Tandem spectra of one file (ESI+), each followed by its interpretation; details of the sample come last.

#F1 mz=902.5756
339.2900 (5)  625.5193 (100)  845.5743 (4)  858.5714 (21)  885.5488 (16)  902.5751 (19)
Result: Fragments are those of a phosphatidylinositol. Mass fits PI 38:5, C47H81O13P, as [M+NH4]+. Only the total of carbons and double bonds is known. Eluted at 5.3 min.
Peaks:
- 339.2900: C21H39O3+
- 885.5488: C47H82O13P+ loss of NH3
- 902.5751: C47H85NO13P+ (precursor)

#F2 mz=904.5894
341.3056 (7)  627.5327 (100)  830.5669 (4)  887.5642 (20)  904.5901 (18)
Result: phosphatidylinositol; PI 38:4; C47H83O13P; [M+NH4]+. Eluted at 5.9 min.
Peaks:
- 341.3056: C21H41O3+
- 627.5327: C41H71O4+
- 887.5642: C47H84O13P+ loss of NH3
- 904.5901: C47H87NO13P+ (precursor)

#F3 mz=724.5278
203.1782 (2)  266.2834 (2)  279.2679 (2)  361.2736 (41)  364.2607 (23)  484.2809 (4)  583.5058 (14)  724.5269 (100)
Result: Composition C41H75NO7P+; not identified further. Likely class: Glycerophospholipids. (p = 1.00). Eluted at 6.7 min.
Peaks:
- 266.2834: C18H36N+
- 279.2679: C19H35O+
- 361.2736: C23H37O3+
- 364.2607: C18H39NO4P+
- 484.2809: C25H43NO6P+
- 583.5058: C39H67O3+
- 724.5269: C41H75NO7P+ (precursor)

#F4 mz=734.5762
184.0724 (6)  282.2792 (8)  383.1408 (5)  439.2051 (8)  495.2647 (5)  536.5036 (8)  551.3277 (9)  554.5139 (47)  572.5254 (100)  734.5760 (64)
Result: Likely formula C40H79NO10 ([M+H]+, ion C40H80NO10+). Likely class: Sphingolipids. (p = 0.99). Eluted at 5.7 min.
Peaks:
- 282.2792: C18H36NO+
- 536.5036: C34H66NO3+
- 554.5139: C34H68NO4+
- 572.5254: C34H70NO5+
- 734.5760: C40H80NO10+ (precursor)

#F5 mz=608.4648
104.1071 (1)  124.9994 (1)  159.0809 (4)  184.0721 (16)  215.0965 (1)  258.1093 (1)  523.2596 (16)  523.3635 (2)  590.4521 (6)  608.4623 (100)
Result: LPC 24:0, C32H66NO7P, [M+H]+; lysophosphatidylcholine by its class-specific fragments. Eluted at 5.4 min.
Peaks:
- 104.1071: C5H14NO+
- 124.9994: C2H6O4P+
- 159.0809: C11H11O+
- 184.0721: C9H12O4+•
- 258.1093: C8H21NO6P+
- 590.4521: C32H65NO6P+ loss of H2O
- 608.4623: C32H67NO7P+ (precursor)

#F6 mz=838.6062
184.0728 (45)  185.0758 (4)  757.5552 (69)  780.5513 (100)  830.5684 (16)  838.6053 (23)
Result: No confident match or formula. Eluted at 5.8 min.

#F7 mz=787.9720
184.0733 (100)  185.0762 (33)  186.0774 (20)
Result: No confident match or formula. Eluted at 6.5 min.

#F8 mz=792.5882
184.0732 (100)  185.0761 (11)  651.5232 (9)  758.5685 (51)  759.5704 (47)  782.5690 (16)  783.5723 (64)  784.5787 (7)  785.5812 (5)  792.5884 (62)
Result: Lipid: PC O-38:6 (C46H82NO7P, [M+H]+). Sum composition; the individual chains are not resolved. Eluted at 6.4 min.
Peaks:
- 184.0732: C5H15NO4P+
- 792.5884: C46H83NO7P+ (precursor)

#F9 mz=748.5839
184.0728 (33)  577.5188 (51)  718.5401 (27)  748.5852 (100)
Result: Lipid: PC 33:0 (C41H82NO8P, [M+H]+). Eluted at 6.9 min.
Peaks:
- 184.0728: C5H15NO4P+
- 577.5188: C37H69O4+
- 718.5401: C39H77NO8P+ loss of C2H6
- 748.5852: C41H83NO8P+ (precursor)

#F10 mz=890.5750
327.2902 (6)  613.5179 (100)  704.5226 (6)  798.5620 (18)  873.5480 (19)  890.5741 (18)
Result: PI 37:4, C46H81O13P, [M+NH4]+; phosphatidylinositol by its class-specific fragments. Eluted at 5.5 min.
Peaks:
- 327.2902: C20H39O3+
- 613.5179: C40H69O4+
- 873.5480: C46H82O13P+ loss of NH3
- 890.5741: C46H85NO13P+ (precursor)

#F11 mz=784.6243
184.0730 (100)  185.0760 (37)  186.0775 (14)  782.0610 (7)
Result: Composition C45H87NO7P+; not identified further. (p = 0.97). Eluted at 6.3 min.
Peaks:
- 184.0730: C5H15NO4P+

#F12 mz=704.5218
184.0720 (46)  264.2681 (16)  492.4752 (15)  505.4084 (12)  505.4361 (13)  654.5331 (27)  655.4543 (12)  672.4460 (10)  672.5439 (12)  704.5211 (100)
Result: Lipid: PC 30:1 (C38H74NO8P, [M+H]+). Eluted at 5.5 min.
Peaks:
- 184.0720: C9H12O4+•
- 264.2681: C18H34N+
- 492.4752: C32H62NO2+
- 505.4361: C29H62O4P+
- 704.5211: C38H75NO8P+ (precursor)

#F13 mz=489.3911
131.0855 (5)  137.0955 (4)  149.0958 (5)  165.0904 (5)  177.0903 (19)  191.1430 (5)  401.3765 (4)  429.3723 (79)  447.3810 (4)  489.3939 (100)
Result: Composition C31H53O4+; not identified further. (p = 0.98). Eluted at 6.0 min.
Peaks:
- 131.0855: C10H11+
- 137.0955: C9H13O+
- 149.0958: C10H13O+
- 165.0904: C10H13O2+
- 177.0903: C11H13O2+
- 191.1430: C13H19O+
- 401.3765: C28H49O+ loss of C3H4O3
- 429.3723: C29H49O2+ loss of C2H4O2
- 447.3810: C29H51O3+ loss of C2H2O
- 489.3939: C31H53O4+ (precursor)

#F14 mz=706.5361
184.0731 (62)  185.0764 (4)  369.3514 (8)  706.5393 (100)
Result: Fragments are those of a phosphatidylcholine. Mass fits PC 30:0, C38H76NO8P, as [M+H]+. Eluted at 6.1 min.
Peaks:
- 184.0731: C5H15NO4P+
- 369.3514: C27H45+
- 706.5393: C38H77NO8P+ (precursor)

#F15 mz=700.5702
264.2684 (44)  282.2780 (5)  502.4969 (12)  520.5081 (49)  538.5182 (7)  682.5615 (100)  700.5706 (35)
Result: HexCer 18:1;O2/16:0, C40H77NO8, [M+H]+; hexosylceramide by its class-specific fragments. Eluted at 6.2 min.
Peaks:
- 264.2684: C18H34N+
- 282.2780: C18H36NO+
- 502.4969: C34H64NO+
- 520.5081: C34H66NO2+
- 538.5182: C34H68NO3+
- 682.5615: C40H76NO7+ loss of H2O
- 700.5706: C40H78NO8+ (precursor)

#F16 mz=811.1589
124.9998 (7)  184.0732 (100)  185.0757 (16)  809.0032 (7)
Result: Not annotated. Eluted at 7.0 min.

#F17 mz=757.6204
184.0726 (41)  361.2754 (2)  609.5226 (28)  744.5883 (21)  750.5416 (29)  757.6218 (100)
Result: [M+H]+ of SM 38:2;O2, C43H85N2O6P (rule-based lipid annotation). Sum composition; the individual chains are not resolved. Eluted at 6.8 min.
Peaks:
- 184.0726: C5H15NO4P+
- 757.6218: C43H86N2O6P+ (precursor)

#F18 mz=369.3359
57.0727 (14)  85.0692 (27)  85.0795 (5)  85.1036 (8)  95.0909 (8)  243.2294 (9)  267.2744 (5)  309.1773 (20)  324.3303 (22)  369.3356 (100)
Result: Unassigned. Eluted at 5.6 min.

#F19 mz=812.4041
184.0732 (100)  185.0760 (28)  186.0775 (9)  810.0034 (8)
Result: No confident match or formula. Eluted at 7.0 min.

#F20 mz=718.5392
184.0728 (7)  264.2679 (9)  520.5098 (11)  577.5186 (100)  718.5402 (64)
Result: Composition C39H77NO8P+; not identified further. Likely class: Glycerophospholipids. (p = 0.98). Eluted at 6.9 min.
Peaks:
- 184.0728: C5H15NO4P+
- 264.2679: C18H34N+
- 520.5098: C34H66NO2+
- 577.5186: C37H69O4+
- 718.5402: C39H77NO8P+ (precursor)

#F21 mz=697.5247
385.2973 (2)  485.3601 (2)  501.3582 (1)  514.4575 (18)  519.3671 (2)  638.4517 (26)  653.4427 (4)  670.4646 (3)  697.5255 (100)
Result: [M+Na]+ of SM 32:1;O2, C37H75N2O6P. (p = 0.93). Eluted at 5.1 min.
Peaks:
- 514.4575: C32H61NNaO2+
- 638.4517: C34H66NNaO6P+ loss of C3H9N
- 697.5255: C37H75N2NaO6P+ (precursor)

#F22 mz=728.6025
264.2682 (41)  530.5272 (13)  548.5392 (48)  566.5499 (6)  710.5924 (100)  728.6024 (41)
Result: hexosylceramide; HexCer 18:1;O2/18:0; C42H81NO8; [M+H]+. Eluted at 6.8 min.
Peaks:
- 264.2682: C18H34N+
- 530.5272: C36H68NO+
- 548.5392: C36H70NO2+
- 566.5499: C36H72NO3+
- 710.5924: C42H80NO7+ loss of H2O
- 728.6024: C42H82NO8+ (precursor)

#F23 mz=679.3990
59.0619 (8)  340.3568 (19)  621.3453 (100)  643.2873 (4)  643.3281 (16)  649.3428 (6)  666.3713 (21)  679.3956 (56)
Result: Unknown. Eluted at 5.4 min.

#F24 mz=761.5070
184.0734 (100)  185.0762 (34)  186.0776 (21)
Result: No confident match or formula. Eluted at 6.3 min.

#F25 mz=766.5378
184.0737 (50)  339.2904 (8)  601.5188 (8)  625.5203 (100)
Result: Composition C43H77NO8P+; not identified further. Likely class: Glycerophospholipids. (p = 1.00). Eluted at 6.6 min.
Peaks:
- 184.0737: C5H15NO4P+
- 339.2904: C21H39O3+
- 601.5188: C39H69O4+
- 625.5203: C41H69O4+

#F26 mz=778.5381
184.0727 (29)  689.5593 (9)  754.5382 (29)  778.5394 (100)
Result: Lipid: PC 36:6 (C44H76NO8P, [M+H]+). Eluted at 5.5 min.
Peaks:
- 184.0727: C5H15NO4P+
- 778.5394: C44H77NO8P+ (precursor)

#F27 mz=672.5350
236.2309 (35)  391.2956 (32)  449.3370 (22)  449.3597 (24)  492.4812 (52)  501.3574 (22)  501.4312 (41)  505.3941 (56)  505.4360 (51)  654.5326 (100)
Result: No annotation. Eluted at 5.5 min.

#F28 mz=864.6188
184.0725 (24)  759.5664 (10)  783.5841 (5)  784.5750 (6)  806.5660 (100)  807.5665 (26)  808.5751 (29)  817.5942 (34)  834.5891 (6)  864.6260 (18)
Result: No annotation. Eluted at 6.2 min.

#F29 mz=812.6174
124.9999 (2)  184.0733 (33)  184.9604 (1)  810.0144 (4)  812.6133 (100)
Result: [M+H]+ of PC 38:3, C46H86NO8P (rule-based lipid annotation). Eluted at 7.2 min.
Peaks:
- 124.9999: C2H6O4P+
- 184.0733: C5H15NO4P+
- 812.6133: C46H87NO8P+ (precursor)

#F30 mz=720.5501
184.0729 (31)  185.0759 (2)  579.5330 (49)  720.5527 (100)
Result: Composition C39H79NO8P+; not identified further. Likely class: Glycerophospholipids. (p = 0.99). Eluted at 6.4 min.
Peaks:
- 184.0729: C5H15NO4P+
- 579.5330: C37H71O4+
- 720.5527: C39H79NO8P+ (precursor)

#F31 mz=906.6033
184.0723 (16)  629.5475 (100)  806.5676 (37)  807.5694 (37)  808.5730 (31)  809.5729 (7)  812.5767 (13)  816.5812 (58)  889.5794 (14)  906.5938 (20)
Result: Formula only (level 4): ion C47H89NO13P+; adduct uncertain. Eluted at 6.1 min.
Peaks:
- 184.0723: C5H15NO4P+
- 629.5475: C41H73O4+
- 806.5676: C46H81NO8P+
- 808.5730: C42H83NO11P+ loss of C5H6O2
- 889.5794: C47H86O13P+ loss of NH3

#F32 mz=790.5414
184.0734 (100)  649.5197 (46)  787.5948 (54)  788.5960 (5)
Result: Composition C45H77NO8P+; not identified further. (p = 0.98). Eluted at 6.5 min.
Peaks:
- 184.0734: C5H15NO4P+
- 649.5197: C43H69O4+

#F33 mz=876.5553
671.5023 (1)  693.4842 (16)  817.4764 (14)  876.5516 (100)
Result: Likely formula C50H80NO8P ([M+Na]+, ion C50H80NNaO8P+). Likely class: Glycerophospholipids. (p = 0.91). Eluted at 5.8 min.
Peaks:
- 817.4764: C47H71NaO8P+ loss of C3H9N
- 876.5516: C50H80NNaO8P+ (precursor)

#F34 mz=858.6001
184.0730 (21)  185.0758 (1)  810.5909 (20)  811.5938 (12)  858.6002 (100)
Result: Fragments are those of a phosphatidylcholine. Mass fits PC 42:8, C50H84NO8P, as [M+H]+. Eluted at 6.5 min.
Peaks:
- 184.0730: C5H15NO4P+
- 858.6002: C50H85NO8P+ (precursor)

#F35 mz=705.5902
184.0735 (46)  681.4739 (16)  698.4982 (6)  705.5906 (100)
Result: [M+H]+ of SM 34:0;O2, C39H81N2O6P (rule-based lipid annotation). Eluted at 6.2 min.
Peaks:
- 184.0735: C5H15NO4P+
- 705.5906: C39H82N2O6P+ (precursor)

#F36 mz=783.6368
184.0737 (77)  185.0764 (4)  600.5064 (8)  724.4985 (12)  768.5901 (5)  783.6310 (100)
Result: Lipid: SM 40:3;O2 (C45H87N2O6P, [M+H]+). Eluted at 6.8 min.
Peaks:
- 184.0737: C5H15NO4P+
- 783.6310: C45H88N2O6P+ (precursor)

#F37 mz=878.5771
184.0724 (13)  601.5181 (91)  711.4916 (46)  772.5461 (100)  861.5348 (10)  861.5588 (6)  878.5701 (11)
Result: [M+NH4]+ of PI 36:3, C45H81O13P (rule-based lipid annotation). Eluted at 5.4 min.
Peaks:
- 601.5181: C39H69O4+
- 878.5701: C45H85NO13P+ (precursor)

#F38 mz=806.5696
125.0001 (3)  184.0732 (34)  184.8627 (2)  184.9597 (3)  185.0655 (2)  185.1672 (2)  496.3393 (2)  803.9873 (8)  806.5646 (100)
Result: PC 38:6, C46H80NO8P, [M+H]+; phosphatidylcholine by its class-specific fragments. Sum composition; the individual chains are not resolved. Eluted at 6.2 min.
Peaks:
- 125.0001: C2H6O4P+
- 184.0732: C5H15NO4P+
- 496.3393: C24H51NO7P+
- 806.5646: C46H81NO8P+ (precursor)

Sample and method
Sample origin: Mus musculus
Run details: treatment: maternal Western high-fat diet, no BPA; time: 10 months; material: plasma
Study: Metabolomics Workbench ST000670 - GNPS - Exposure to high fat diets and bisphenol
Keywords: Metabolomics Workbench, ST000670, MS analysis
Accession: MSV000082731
